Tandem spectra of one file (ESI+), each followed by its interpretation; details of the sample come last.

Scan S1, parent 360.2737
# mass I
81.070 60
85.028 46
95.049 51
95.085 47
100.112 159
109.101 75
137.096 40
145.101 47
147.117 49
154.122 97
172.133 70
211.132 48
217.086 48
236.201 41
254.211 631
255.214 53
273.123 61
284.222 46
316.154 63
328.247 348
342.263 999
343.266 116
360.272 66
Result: C19H38NO5+; most likely C19H37NO5 as [M+H]+. No structure assigned. (p = 0.93). Observed at 3.6 min.
Peak formulas, by exact mass: 81.070 C6H9+; 85.028 C4H5O2+; 95.049 C6H7O+; 95.085 C7H11+; 100.112 C6H14N+; 109.101 C8H13+; 137.096 C9H13O+; 145.101 C11H13+; 147.117 C11H15+; 154.122 C9H16NO+; 172.133 C9H18NO2+; 254.211 C15H28NO2+; 284.222 C16H30NO3+ (loss of C3H8O2); 328.247 C18H34NO4+ (loss of CH4O); 342.263 C19H36NO4+ (loss of H2O); 360.272 precursor

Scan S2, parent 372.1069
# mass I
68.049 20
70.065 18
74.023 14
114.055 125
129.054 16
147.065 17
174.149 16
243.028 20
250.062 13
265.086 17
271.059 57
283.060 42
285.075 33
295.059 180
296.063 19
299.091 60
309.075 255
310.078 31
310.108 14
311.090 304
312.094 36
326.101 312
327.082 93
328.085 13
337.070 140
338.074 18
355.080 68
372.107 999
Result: C19H18NO7+; most likely C19H17NO7 as [M+H]+. No structure assigned. (p = 0.97). Observed at 3.6 min.
Peak formulas, by exact mass: 68.049 C4H6N+; 70.065 C4H8N+; 74.023 C2H4NO2+; 114.055 C5H8NO2+; 129.054 C6H9O3+; 147.065 C6H11O4+; 243.028 C13H7O5+; 265.086 C17H13O3+; 271.059 C15H11O5+; 283.060 C16H11O5+ (loss of C3H7NO2); 285.075 C16H13O5+ (loss of C3H5NO2); 295.059 C17H11O5+ (loss of C2H7NO2); 299.091 C17H15O5+ (loss of C2H3NO2); 309.075 C18H13O5+ (loss of CH5NO2); 310.108 C18H16NO4+ (loss of CH2O3); 311.090 C18H15O5+ (loss of CH3NO2); 326.101 C18H16NO5+ (loss of CH2O2); 337.070 C19H13O6+ (loss of H2O + NH3); 355.080 C19H15O7+ (loss of NH3); 372.107 precursor

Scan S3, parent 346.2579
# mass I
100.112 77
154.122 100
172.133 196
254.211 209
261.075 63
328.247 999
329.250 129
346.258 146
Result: C18H36NO5+; most likely C18H35NO5 as [M+H]+. No structure assigned. (p = 0.97). Observed at 3.6 min.
Peak formulas, by exact mass: 100.112 C6H14N+; 154.122 C9H16NO+; 172.133 C9H18NO2+; 254.211 C15H28NO2+ (loss of C3H8O3); 328.247 C18H34NO4+ (loss of H2O); 346.258 precursor

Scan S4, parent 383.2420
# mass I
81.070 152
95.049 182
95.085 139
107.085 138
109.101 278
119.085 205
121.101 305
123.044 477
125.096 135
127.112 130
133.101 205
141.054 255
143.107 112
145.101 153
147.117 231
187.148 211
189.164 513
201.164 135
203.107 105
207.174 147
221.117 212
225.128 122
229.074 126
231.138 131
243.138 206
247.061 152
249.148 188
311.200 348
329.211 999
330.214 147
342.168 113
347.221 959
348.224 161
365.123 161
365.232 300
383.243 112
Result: The ion is C21H35O6+. (p = 1.00). Observed at 3.6 min.
Peak formulas, by exact mass: 81.070 C6H9+; 95.049 C6H7O+; 95.085 C7H11+; 107.085 C8H11+; 109.101 C8H13+; 119.085 C9H11+; 123.044 C7H7O2+; 125.096 C8H13O+; 127.112 C8H15O+; 133.101 C10H13+; 141.054 C7H9O3+; 143.107 C8H15O2+; 145.101 C11H13+; 147.117 C11H15+; 187.148 C14H19+; 189.164 C14H21+; 201.164 C15H21+; 203.107 C13H15O2+; 207.174 C14H23O+; 221.117 C13H17O3+; 249.148 C15H21O3+; 311.200 C21H27O2+ (loss of H8O4); 329.211 C21H29O3+ (loss of 3 H2O); 347.221 C21H31O4+ (loss of 2 H2O); 365.232 C21H33O5+ (loss of H2O); 383.243 precursor

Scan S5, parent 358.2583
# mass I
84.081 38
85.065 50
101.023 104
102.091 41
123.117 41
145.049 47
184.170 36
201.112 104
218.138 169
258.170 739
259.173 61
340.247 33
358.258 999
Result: C19H36NO5+; most likely C19H35NO5 as [M+H]+. No structure assigned. (p = 0.98). Observed at 3.7 min.
Peak formulas, by exact mass: 84.081 C5H10N+; 85.065 C5H9O+; 101.023 C4H5O3+; 102.091 C5H12NO+; 123.117 C9H15+; 145.049 C6H9O4+; 184.170 C11H22NO+; 201.112 C10H17O4+; 218.138 C10H20NO4+; 258.170 C13H24NO4+; 340.247 C19H34NO4+ (loss of H2O); 358.258 precursor
Candidates for C19H35NO5 [M+H]+, with the chance of each: CCCCOC(=O)CCC(=O)OCCN1C(C)(C)CC(O)CC1(C)C (in silico) 20%; CC(C)COC(=O)CCC(=O)OCCN1C(C)(C)CC(O)CC1(C)C (in silico) 3%; not listed 77%

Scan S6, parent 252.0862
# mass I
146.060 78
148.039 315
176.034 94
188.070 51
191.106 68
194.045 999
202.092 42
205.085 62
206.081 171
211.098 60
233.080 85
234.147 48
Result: C12H14NO5+; most likely C12H13NO5 as [M+H]+. No structure assigned. (p = 0.97). Observed at 3.6 min.
Peak formulas, by exact mass: 146.060 C9H8NO+; 148.039 C8H6NO2+; 176.034 C9H6NO3+ (loss of C3H8O2); 188.070 C11H10NO2+ (loss of CH2O2 + H2O); 194.045 C9H8NO4+ (loss of C3H6O); 206.081 C11H12NO3+ (loss of CH2O2)

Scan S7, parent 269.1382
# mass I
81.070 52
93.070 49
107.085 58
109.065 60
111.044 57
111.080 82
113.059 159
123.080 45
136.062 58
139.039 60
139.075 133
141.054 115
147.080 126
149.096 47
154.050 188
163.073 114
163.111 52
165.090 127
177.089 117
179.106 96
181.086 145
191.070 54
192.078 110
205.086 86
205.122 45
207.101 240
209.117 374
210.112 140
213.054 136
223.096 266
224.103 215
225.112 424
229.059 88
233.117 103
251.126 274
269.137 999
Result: C14H21O5+; most likely C14H20O5 as [M+H]+. No structure assigned. (p = 0.98). Observed at 3.6 min.
Peak formulas, by exact mass: 81.070 C6H9+; 93.070 C7H9+; 107.085 C8H11+; 109.065 C7H9O+; 111.044 C6H7O2+; 111.080 C7H11O+; 113.059 C6H9O2+; 123.080 C8H11O+; 139.039 C7H7O3+; 139.075 C8H11O2+; 141.054 C7H9O3+; 147.080 C10H11O+; 149.096 C10H13O+; 163.111 C11H15O+; 165.090 C10H13O2+; 179.106 C11H15O2+ (loss of C3H6O3); 181.086 C10H13O3+ (loss of C4H8O2); 191.070 C11H11O3+ (loss of C3H10O2); 192.078 C11H12O3+•; 205.086 C12H13O3+ (loss of C2H8O2); 205.122 C13H17O2+ (loss of CH2O2 + H2O); 207.101 C12H15O3+ (loss of C2H6O2); 209.117 C12H17O3+ (loss of C2H4O2); 223.096 C12H15O4+ (loss of C2H6O); 224.103 C12H16O4+•; 225.112 C12H17O4+ (loss of C2H4O); 233.117 C14H17O3+ (loss of 2 H2O); 269.137 precursor
Candidates for C14H20O5 [M+H]+, with the chance of each: COc1cc(C(C)=CC(C)(O)C(C)O)oc(=O)c1C 13%; not listed 87%

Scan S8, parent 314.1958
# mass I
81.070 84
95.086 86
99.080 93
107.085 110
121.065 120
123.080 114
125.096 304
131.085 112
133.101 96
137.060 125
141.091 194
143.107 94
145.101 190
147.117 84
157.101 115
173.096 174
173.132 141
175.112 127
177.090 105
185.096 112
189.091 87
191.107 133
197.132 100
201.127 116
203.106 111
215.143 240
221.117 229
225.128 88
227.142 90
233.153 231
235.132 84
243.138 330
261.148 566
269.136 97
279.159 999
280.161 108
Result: C16H28NO5+; most likely C16H24O5 as [M+NH4]+. No structure assigned. (p = 0.97). Observed at 3.6 min.
Peak formulas, by exact mass: 81.070 C6H9+; 95.086 C7H11+; 99.080 C6H11O+; 107.085 C8H11+; 121.065 C8H9O+; 123.080 C8H11O+; 125.096 C8H13O+; 131.085 C10H11+; 133.101 C10H13+; 137.060 C8H9O2+; 141.091 C8H13O2+; 143.107 C8H15O2+; 145.101 C11H13+; 147.117 C11H15+; 157.101 C12H13+; 173.132 C13H17+; 185.096 C13H13O+; 197.132 C15H17+; 201.127 C14H17O+; 203.106 C13H15O2+; 215.143 C15H19O+ (loss of CH9NO4); 221.117 C13H17O3+ (loss of C3H11NO2); 225.128 C16H17O+ (loss of H11NO4); 233.153 C15H21O2+ (loss of CH7NO3); 235.132 C14H19O3+ (loss of C2H9NO2); 243.138 C16H19O2+ (loss of H9NO3); 261.148 C16H21O3+ (loss of 2 H2O + NH3); 279.159 C16H23O4+ (loss of H2O + NH3)

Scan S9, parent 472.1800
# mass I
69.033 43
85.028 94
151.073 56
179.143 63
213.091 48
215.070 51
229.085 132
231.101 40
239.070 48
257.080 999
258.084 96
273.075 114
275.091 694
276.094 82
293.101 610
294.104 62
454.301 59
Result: C21H30NO11+; most likely C21H26O11 as [M+NH4]+. No structure assigned. (p = 0.99). Observed at 3.6 min.
Peak formulas, by exact mass: 69.033 C4H5O+; 85.028 C4H5O2+; 179.143 C12H19O+; 213.091 C14H13O2+; 215.070 C13H11O3+; 229.085 C14H13O3+; 231.101 C14H15O3+; 239.070 C15H11O3+; 257.080 C15H13O4+; 275.091 C15H15O5+; 293.101 C15H17O6+

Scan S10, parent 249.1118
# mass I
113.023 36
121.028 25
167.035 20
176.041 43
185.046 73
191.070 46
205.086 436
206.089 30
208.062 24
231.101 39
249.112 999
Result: C14H17O4+; most likely C14H16O4 as [M+H]+. No structure assigned. (p = 0.93). Observed at 3.7 min.
Peak formulas, by exact mass: 113.023 C5H5O3+; 121.028 C7H5O2+; 191.070 C11H11O3+ (loss of C3H6O); 205.086 C12H13O3+ (loss of C2H4O); 231.101 C14H15O3+ (loss of H2O); 249.112 precursor

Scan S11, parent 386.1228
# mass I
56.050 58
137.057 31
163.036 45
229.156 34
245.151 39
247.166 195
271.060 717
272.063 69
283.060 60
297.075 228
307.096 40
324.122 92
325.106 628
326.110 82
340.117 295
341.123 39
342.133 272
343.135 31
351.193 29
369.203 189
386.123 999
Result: The ion is C20H20NO7+. (p = 0.92). Observed at 3.7 min.
Peak formulas, by exact mass: 56.050 C3H6N+; 271.060 C15H11O5+; 283.060 C16H11O5+; 297.075 C17H13O5+ (loss of C3H7NO2); 307.096 C19H15O4+ (loss of CH5NO3); 324.122 C19H18NO4+ (loss of CH2O3); 325.106 C19H17O5+ (loss of CH3NO2); 340.117 C19H18NO5+ (loss of CH2O2); 342.133 C19H20NO5+ (loss of CO2); 386.123 precursor

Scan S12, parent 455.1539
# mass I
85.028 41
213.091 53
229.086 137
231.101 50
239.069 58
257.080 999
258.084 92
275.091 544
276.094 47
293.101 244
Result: C21H27O11+; most likely C21H26O11 as [M+H]+. No structure assigned. (p = 0.97). Observed at 3.6 min.
Peak formulas, by exact mass: 85.028 C4H5O2+; 213.091 C14H13O2+; 229.086 C14H13O3+; 231.101 C14H15O3+; 239.069 C15H11O3+; 257.080 C15H13O4+; 275.091 C15H15O5+; 293.101 C15H17O6+

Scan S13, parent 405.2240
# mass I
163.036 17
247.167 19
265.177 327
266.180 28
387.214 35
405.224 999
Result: C21H34NaO6+; most likely C21H34O6 as [M+Na]+. No structure assigned. Likely class: Prenol lipids. (p = 0.98). Observed at 3.7 min.
Peak formulas, by exact mass: 163.036 C7H8NaO3+; 247.167 C14H24NaO2+; 265.177 C14H26NaO3+; 387.214 C21H32NaO5+ (loss of H2O); 405.224 precursor
Candidates for C21H34O6 [M+Na]+, with the chance of each: BCA 6, CC(CCC(O)C(C)(C)O)C1=CCC(C)(O)C1CC1=C(O)C(O)CCC1=O 7%; Bicycloalternarene B, CC(=CCCC(C)(O)C1CC2=C(CCC(O)C2=O)O1)CCC(O)C(C)(C)O 4%; Bicycloalternarene A, CC(C)=CCCC(C)(O)C(O)CCC(C)(O)C1CC2=C(CCC(O)C2=O)O1 4%; not listed 85%

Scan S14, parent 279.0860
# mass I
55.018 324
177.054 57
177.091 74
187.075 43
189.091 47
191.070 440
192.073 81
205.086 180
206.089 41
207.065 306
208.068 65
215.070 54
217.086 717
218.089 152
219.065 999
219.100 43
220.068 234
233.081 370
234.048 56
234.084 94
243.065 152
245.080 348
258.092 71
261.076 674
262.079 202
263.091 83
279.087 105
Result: C14H15O6+; most likely C14H14O6 as [M+H]+. No structure assigned. (p = 0.82). Observed at 3.7 min.
Peak formulas, by exact mass: 55.018 C3H3O+; 177.054 C10H9O3+; 177.091 C11H13O2+; 187.075 C12H11O2+ (loss of C2H4O4); 189.091 C12H13O2+ (loss of C2H2O4); 191.070 C11H11O3+ (loss of C3H4O3); 205.086 C12H13O3+ (loss of C2H2O3); 207.065 C11H11O4+ (loss of C3H4O2); 215.070 C13H11O3+ (loss of CH2O2 + H2O); 217.086 C13H13O3+ (loss of CH2O3); 219.065 C12H11O4+ (loss of C2H4O2); 233.081 C13H13O4+ (loss of CH2O2); 243.065 C14H11O4+ (loss of 2 H2O); 261.076 C14H13O5+ (loss of H2O); 279.087 precursor

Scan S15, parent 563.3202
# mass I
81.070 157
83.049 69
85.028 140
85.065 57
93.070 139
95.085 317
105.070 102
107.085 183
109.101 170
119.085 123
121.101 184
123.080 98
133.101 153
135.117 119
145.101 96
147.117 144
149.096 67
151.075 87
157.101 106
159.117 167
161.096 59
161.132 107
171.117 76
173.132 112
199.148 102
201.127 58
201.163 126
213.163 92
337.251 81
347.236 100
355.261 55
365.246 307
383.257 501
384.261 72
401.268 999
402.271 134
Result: C31H47O9+; most likely C31H46O9 as [M+H]+. No structure assigned. (p = 0.94). Observed at 3.7 min.
Peak formulas, by exact mass: 81.070 C6H9+; 83.049 C5H7O+; 85.028 C4H5O2+; 85.065 C5H9O+; 93.070 C7H9+; 95.085 C7H11+; 105.070 C8H9+; 107.085 C8H11+; 109.101 C8H13+; 119.085 C9H11+; 123.080 C8H11O+; 133.101 C10H13+; 135.117 C10H15+; 145.101 C11H13+; 147.117 C11H15+; 149.096 C10H13O+; 151.075 C9H11O2+; 157.101 C12H13+; 159.117 C12H15+; 161.096 C11H13O+; 161.132 C12H17+; 171.117 C13H15+; 173.132 C13H17+; 199.148 C15H19+; 201.127 C14H17O+; 201.163 C15H21+; 213.163 C16H21+; 365.246 C25H33O2+; 383.257 C25H35O3+; 401.268 C25H37O4+

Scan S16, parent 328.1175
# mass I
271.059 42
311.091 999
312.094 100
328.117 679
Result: The ion is C18H18NO5+. (p = 1.00). Observed at 3.7 min.
Peak formulas, by exact mass: 271.059 C15H11O5+ (loss of C3H7N); 311.091 C18H15O5+ (loss of NH3); 328.117 precursor

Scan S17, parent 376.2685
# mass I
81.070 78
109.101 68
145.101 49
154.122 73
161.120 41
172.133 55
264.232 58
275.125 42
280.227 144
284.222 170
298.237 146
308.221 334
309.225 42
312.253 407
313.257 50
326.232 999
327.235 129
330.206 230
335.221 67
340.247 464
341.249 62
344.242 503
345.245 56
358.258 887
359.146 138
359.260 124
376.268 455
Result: C19H38NO6+; most likely C19H37NO6 as [M+H]+. No structure assigned. (p = 0.91). Observed at 3.6 min.
Peak formulas, by exact mass: 81.070 C6H9+; 109.101 C8H13+; 145.101 C11H13+; 154.122 C9H16NO+; 172.133 C9H18NO2+; 264.232 C17H30NO+; 280.227 C17H30NO2+ (loss of C2H8O4); 284.222 C16H30NO3+ (loss of C3H8O3); 298.237 C17H32NO3+ (loss of C2H6O3); 308.221 C18H30NO3+ (loss of CH8O3); 312.253 C18H34NO3+ (loss of CH2O2 + H2O); 326.232 C18H32NO4+ (loss of CH6O2); 340.247 C19H34NO4+ (loss of 2 H2O); 344.242 C18H34NO5+ (loss of CH4O); 358.258 C19H36NO5+ (loss of H2O); 376.268 precursor

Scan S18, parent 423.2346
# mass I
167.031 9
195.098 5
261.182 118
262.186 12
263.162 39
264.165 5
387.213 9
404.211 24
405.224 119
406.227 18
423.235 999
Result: C21H36NaO7+; most likely C21H36O7 as [M+Na]+. No structure assigned. (p = 0.97). Observed at 3.7 min.
Peak formulas, by exact mass: 167.031 C6H8NaO4+; 195.098 C9H16NaO3+; 261.182 C15H26NaO2+; 263.162 C14H24NaO3+; 405.224 C21H34NaO6+ (loss of H2O); 423.235 precursor

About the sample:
Species: Alternaria
MS platform: Q Exactive
Time: 3 weeks
Method: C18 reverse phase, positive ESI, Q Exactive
Extract: ethyl acetate
Material: fungal culture extract
Study: Chemical and Genetic Fungal Diversity
